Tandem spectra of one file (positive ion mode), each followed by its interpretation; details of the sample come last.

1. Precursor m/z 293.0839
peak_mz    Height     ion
65.041     2
81.072     1
93.035     7
109.029    3          C6H5O2+
112.895    8
156.994    25         C6H5O3S+
210.041    2
211.008    2
237.107    1
251.036    13         C12H11O4S+
275.172    2
275.200    1
293.084    100        C15H17O4S+ (precursor)
Assignment: The ion is C15H17O4S+. This ion alone may not settle the call. tR 0.4 min.

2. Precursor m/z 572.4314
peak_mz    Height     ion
88.114     1
89.060     2          C4H9O2+
133.086    5          C6H13O3+
177.112    3          C8H17O4+
185.192    1
221.137    1          C10H21O5+
273.239    1
274.272    1
309.198    1
313.144    1
327.202    1          C14H31O8+
361.298    1
397.258    1
415.255    11         C18H39O10+
437.323    1
449.149    1
451.162    1
509.321    1
519.382    2
519.407    1
537.393    1
537.420    2
555.409    10         C28H59O10+
572.437    100        C28H62NO10+ (precursor)
Assignment: Likely formula C28H58O10 ([M+NH4]+, ion C28H62NO10+). Class: Organooxygen compounds. tR 1.0 min.
Candidates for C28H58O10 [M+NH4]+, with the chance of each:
CCCCCCCCCCOCCOCCOCCOCCOCCOCCOCCOCCOCCO, p=0.52
CC(C)CCCCCCCOCCOCCOCCOCCOCCOCCOCCOCCOCCO, p=0.06
not listed, p=0.42

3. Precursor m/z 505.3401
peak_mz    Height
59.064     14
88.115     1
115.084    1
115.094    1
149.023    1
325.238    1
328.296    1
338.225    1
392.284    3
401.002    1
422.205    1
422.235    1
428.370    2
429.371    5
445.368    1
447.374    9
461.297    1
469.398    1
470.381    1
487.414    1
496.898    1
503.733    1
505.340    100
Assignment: No annotation. tR 3.6 min.

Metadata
Sample origin: Homo sapiens
Clinical group: scleroderma, high risk, borderline pulmonary pressures
Treatment: rest
Method: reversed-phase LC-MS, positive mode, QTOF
Material: plasma
Dataset: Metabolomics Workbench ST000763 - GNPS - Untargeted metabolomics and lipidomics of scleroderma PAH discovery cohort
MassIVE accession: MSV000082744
